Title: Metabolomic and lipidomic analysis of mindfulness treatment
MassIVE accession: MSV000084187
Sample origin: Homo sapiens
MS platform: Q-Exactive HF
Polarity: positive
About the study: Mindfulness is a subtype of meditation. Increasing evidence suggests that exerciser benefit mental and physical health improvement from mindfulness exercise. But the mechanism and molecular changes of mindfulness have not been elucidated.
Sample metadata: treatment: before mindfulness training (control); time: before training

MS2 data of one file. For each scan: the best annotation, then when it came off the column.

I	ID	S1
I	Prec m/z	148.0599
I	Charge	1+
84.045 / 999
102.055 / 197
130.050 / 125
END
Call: Fragment formulas: 130.050 C5H8NO3+, 102.055 C4H8NO2+, 84.045 C4H6NO+. [M+H]+, C5H9NO4, NC(CCC(=O)O)C(=O)O, glutamic acid [level 2]. Compound class: Organic acids and derivatives > Carboxylic acids and derivatives. RT 10.1 min.

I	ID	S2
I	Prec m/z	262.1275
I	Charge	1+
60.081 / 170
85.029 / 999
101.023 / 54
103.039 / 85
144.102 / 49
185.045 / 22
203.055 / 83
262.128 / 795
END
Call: [M+H]+ of CAR 4:1;O2, C11H19NO6; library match, given at the level the spectrum supports. Compound class: acylcarnitine. RT 10.1 min.

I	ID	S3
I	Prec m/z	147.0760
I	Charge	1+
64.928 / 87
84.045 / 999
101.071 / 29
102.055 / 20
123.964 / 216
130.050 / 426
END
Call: Main product ions: 130.050 C5H8NO3+, 84.045 C4H6NO+. The ion is C5H11N2O3+. Class: Carboxylic acids and derivatives. Estimated probability 1.00. RT 10.5 min.

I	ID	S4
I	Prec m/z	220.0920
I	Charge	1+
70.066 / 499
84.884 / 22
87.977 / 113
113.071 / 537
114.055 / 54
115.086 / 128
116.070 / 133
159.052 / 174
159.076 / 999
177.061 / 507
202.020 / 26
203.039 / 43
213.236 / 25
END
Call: Main product ions: 159.076 C6H11N2O3+, 113.071 C5H9N2O+. Likely formula C7H13N3O5 ([M+H]+, ion C7H14N3O5+). Class: Carboxylic acids and derivatives. Estimated probability 0.97. RT 10.2 min.

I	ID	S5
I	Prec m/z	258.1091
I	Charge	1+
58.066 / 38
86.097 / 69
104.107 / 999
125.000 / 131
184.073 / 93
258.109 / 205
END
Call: The precursor loses C3H6O2 (methyl acetate or propionic acid) to 184.073. Characteristic ions: 184.073 phosphocholine head group, 104.107 choline. [M+H]+, C8H20NO6P, C[N+](C)(C)CCOP(=O)([O-])OCC(O)CO, Glycero-3-phosphocholine [level 2]. (Lipids and lipid-like molecules / Glycerophospholipids). RT 10.0 min.

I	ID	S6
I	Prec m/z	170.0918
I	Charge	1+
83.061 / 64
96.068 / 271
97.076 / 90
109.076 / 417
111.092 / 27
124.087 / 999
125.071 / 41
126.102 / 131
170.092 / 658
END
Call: Fragment formulas: 126.102 C6H12N3+, 124.087 C6H10N3+, 109.076 C6H9N2+. Likely formula C7H11N3O2 ([M+H]+, ion C7H12N3O2+). Class: Carboxylic acids and derivatives. Estimated probability 1.00. RT 9.9 min.
Candidates for C7H11N3O2 [M+H]+, with the chance of each: 3-methylhistidine, Cn1cncc1CC(N)C(=O)O 0.30; 1-Methyl-L-histidine, Cn1cnc(CC(N)C(=O)O)c1 0.19; not listed 0.51

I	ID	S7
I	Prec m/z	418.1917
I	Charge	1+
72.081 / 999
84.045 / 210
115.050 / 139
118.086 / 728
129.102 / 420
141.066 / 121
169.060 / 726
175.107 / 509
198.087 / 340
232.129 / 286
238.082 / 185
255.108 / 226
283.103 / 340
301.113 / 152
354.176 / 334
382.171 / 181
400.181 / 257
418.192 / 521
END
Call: Likely formula C16H27N5O8 ([M+H]+, ion C16H28N5O8+). Class: Polypeptides. Estimated probability 1.00. RT 10.1 min.
Candidates for C16H27N5O8 [M+H]+, with the chance of each: CC(C)C(NC(=O)CNC(=O)CNC(=O)CNC(=O)C(N)CCC(=O)O)C(=O)O (in silico) 0.21; not listed 0.79

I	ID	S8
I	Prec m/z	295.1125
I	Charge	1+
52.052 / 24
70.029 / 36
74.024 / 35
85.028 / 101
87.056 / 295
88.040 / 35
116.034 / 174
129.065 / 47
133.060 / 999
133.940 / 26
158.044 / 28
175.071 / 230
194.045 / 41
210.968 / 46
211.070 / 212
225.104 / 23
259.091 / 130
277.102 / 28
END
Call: Assigned ions: 175.071 C6H11N2O4+, 133.060 C4H9N2O3+, 116.034 C4H6NO3+, 87.056 C3H7N2O+. Likely formula C10H18N2O8 ([M+H]+, ion C10H19N2O8+). Estimated probability 0.99. RT 10.1 min.
Candidates for C10H18N2O8 [M+H]+, with the chance of each: NC(=O)CC(NC1OC(CO)C(O)C(O)C1O)C(=O)O 0.28; NC(CC(=O)NC1OC(CO)C(O)C(O)C1O)C(=O)O 0.22; NC(=O)CC(NC1(CO)OC(CO)C(O)C1O)C(=O)O 0.05; not listed 0.45

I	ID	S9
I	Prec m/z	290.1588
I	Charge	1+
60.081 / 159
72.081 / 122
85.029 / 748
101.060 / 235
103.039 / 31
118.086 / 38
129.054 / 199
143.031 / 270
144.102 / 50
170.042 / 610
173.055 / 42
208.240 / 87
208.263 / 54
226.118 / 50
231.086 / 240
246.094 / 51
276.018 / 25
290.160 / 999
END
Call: CAR 6:1;O2, C13H23NO6, [M+H]+; acylcarnitine by its class-specific fragments. RT 9.8 min.

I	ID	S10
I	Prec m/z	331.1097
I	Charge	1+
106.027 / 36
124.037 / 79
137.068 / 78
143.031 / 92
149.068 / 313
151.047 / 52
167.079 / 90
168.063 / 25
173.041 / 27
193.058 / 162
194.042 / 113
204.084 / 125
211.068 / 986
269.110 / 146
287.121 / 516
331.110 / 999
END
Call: Fragments: 287.121 C10H20N2NaO6+, 211.068 C7H12N2NaO4+, 149.068 C6H10N2NaO+. Likely formula C11H20N2O8 ([M+Na]+, ion C11H20N2NaO8+). Class: Carboxylic acids and derivatives. Estimated probability 0.98. RT 9.9 min.
Candidates for C11H20N2O8 [M+Na]+, with the chance of each: NC(=O)CCC(NC(C=O)C(O)C(O)C(O)CO)C(=O)O (in silico) 0.18; not listed 0.82

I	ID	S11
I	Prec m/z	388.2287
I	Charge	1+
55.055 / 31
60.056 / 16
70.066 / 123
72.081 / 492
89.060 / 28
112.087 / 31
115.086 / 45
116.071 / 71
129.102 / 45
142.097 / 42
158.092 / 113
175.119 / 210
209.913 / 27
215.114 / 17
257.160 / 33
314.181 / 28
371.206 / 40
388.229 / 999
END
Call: Fragment formulas: 175.119 C6H15N4O2+, 72.081 C4H10N+. Likely formula C15H29N7O5 ([M+H]+, ion C15H30N7O5+). Class: Polypeptides. Estimated probability 0.98. RT 10.4 min.

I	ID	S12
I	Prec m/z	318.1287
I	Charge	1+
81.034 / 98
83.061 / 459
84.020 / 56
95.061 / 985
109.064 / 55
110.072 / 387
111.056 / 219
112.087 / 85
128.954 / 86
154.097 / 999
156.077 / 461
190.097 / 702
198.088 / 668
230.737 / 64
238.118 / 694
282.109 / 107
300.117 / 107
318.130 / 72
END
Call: Likely formula C12H19N3O7 ([M+H]+, ion C12H20N3O7+). Class: Carboxylic acids and derivatives. Estimated probability 0.99. RT 9.8 min.
Candidates for C12H19N3O7 [M+H]+, with the chance of each: O=CC(NC(Cc1cnc[nH]1)C(=O)O)C(O)C(O)C(O)CO (in silico) 0.14; O=C(O)C(Cc1cnc[nH]1)NC1OC(CO)C(O)C(O)C1O 0.04; not listed 0.82

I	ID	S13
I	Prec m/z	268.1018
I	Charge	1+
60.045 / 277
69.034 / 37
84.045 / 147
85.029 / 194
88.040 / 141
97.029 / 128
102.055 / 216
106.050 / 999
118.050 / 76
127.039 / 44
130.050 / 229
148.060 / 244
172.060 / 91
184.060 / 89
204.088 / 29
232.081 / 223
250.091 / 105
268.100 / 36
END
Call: The ion is C9H18NO8+. Estimated probability 1.00. RT 9.8 min.

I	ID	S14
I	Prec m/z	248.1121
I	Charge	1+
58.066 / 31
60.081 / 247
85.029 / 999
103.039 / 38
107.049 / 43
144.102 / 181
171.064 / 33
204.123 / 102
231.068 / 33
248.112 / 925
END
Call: [M+H]+ of Malonylcarnitine (C10H17NO6); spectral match. C[N+](C)(C)CC(CC(=O)[O-])OC(=O)CC(=O)O Lipid shorthand: CAR 3:1;O2. Belongs to Fatty Acyls. RT 9.8 min.

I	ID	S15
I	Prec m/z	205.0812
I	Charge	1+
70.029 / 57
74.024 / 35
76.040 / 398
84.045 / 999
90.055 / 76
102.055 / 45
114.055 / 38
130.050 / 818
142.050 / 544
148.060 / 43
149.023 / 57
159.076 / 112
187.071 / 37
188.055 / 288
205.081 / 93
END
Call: Main product ions: 142.050 C6H8NO3+, 130.050 C5H8NO3+, 84.045 C4H6NO+. Glutamylglycine, C7H12N2O5, [M+H]+, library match (level 2). SMILES NC(CCC(=O)NCC(=O)O)C(=O)O. (Carboxylic acids and derivatives). RT 10.6 min.

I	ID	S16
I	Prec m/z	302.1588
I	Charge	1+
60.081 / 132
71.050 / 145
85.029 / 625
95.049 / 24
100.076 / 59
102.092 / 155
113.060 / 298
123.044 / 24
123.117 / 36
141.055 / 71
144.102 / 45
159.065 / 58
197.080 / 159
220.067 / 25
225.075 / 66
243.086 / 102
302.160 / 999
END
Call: Level 3: CAR 7:2;O2 | C14H23NO6 | [M+H]+. RT 9.8 min.

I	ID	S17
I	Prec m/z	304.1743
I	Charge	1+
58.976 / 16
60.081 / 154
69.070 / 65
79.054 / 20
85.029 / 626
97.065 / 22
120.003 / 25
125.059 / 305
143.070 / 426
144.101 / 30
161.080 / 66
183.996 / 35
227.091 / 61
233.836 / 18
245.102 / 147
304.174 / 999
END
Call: Main product ions: 245.102 C11H17O6+, 161.080 C7H13O4+, 143.070 C7H11O3+, 125.059 C7H9O2+, 85.029 C4H5O2+, 60.081 C3H10N+. CAR 7:1;O2, C14H25NO6, [M+H]+; acylcarnitine by its class-specific fragments. RT 9.7 min.

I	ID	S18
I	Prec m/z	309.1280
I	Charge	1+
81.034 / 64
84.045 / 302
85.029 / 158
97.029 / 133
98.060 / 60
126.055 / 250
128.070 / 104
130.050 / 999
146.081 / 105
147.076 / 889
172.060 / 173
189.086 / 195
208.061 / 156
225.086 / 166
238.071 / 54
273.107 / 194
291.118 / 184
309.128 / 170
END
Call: Likely formula C11H20N2O8 ([M+H]+, ion C11H21N2O8+). Class: Carboxylic acids and derivatives. Estimated probability 0.98. RT 9.9 min.
Candidates for C11H20N2O8 [M+H]+, with the chance of each: NC(=O)CCC(NCC1(O)OCC(O)C(O)C1O)C(=O)O 0.12; NC(=O)CCC(NCC(=O)C(O)C(O)C(O)CO)C(=O)O 0.10; NC(=O)CCC(NC(C=O)C(O)C(O)C(O)CO)C(=O)O (in silico) 0.09; NC(=O)CCC(NC1OC(CO)C(O)C(O)C1O)C(=O)O 0.05; not listed 0.64

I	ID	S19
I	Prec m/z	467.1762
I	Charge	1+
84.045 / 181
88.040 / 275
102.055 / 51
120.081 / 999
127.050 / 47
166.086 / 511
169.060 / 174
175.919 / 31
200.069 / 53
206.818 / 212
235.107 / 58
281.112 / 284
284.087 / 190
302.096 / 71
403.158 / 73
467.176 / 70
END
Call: Likely formula C20H26N4O9 ([M+H]+, ion C20H27N4O9+). Class: Polypeptides. Estimated probability 0.97. RT 10.4 min.
Candidates for C20H26N4O9 [M+H]+, with the chance of each: NC(CCC(=O)O)C(=O)NCC(=O)NC(CC(=O)O)C(=O)NC(Cc1ccccc1)C(=O)O (in silico) 0.20; not listed 0.80

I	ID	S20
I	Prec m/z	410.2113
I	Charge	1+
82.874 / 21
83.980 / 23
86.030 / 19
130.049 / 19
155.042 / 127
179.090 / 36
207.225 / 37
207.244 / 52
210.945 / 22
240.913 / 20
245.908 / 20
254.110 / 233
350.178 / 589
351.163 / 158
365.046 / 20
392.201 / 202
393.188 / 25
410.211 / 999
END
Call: Likely formula C15H29N7O5 ([M+Na]+, ion C15H29N7NaO5+). Class: Polypeptides. This ion alone may not settle the call. Estimated probability 0.91. RT 10.3 min.

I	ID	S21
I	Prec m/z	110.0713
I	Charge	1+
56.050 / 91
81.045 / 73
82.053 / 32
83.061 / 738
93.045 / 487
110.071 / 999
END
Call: Likely formula C5H7N3 ([M+H]+, ion C5H8N3+). Estimated probability 0.91. RT 9.8 min.
Candidates for C5H7N3 [M+H]+, with the chance of each: 2-(1H-imidazol-5-yl)ethenamine, NC=Cc1cnc[nH]1 0.07; 3,4-diaminopyridine, N=c1cc[nH]cc1N 0.04; not listed 0.89

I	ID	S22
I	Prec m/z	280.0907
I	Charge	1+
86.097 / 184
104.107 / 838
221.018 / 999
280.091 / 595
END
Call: Glycero-3-phosphocholine, C[N+](C)(C)CCOP(=O)([O-])OCC(O)CO; C8H20NO6P, [M+Na]+. No standard was run. Class: Glycerophospholipids. Estimated probability 0.98. RT 9.7 min.
Candidates for C8H20NO6P [M+Na]+, with the chance of each: Glycero-3-phosphocholine, C[N+](C)(C)CCOP(=O)([O-])OCC(O)CO 0.98; not listed 0.02

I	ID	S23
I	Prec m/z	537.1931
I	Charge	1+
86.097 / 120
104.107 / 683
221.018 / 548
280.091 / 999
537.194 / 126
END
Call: Fragments: 280.091 C8H20NNaO6P+, 104.107 C5H14NO+, 86.097 C5H12N+. The ion is C16H40N2NaO12P2+. Class: Glycerophospholipids. Estimated probability 0.97. RT 9.6 min.

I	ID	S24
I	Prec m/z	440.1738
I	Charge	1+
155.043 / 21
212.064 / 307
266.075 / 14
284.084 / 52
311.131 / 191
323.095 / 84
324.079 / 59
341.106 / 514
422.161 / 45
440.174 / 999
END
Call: Likely formula C16H27N5O8 ([M+Na]+, ion C16H27N5NaO8+). Estimated probability 1.00. RT 10.1 min.
Candidates for C16H27N5O8 [M+Na]+, with the chance of each: CC(C)C(NC(=O)CNC(=O)C(CC(N)=O)NC(=O)CCC(N)C(=O)O)C(=O)O (in silico) 0.11; not listed 0.89

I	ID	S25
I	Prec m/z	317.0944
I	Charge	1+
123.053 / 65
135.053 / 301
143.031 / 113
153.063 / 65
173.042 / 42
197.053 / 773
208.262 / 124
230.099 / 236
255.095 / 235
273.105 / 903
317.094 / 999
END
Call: Likely formula C10H18N2O8 ([M+Na]+, ion C10H18N2NaO8+). Estimated probability 0.95. RT 10.1 min.
Candidates for C10H18N2O8 [M+Na]+, with the chance of each: NC(=O)CC(N=CC(O)C(O)C(O)C(O)CO)C(=O)O 0.31; NC(CC(=O)O)C(=O)C1(O)OC(CO)C(O)C(O)C1N 0.05; not listed 0.64
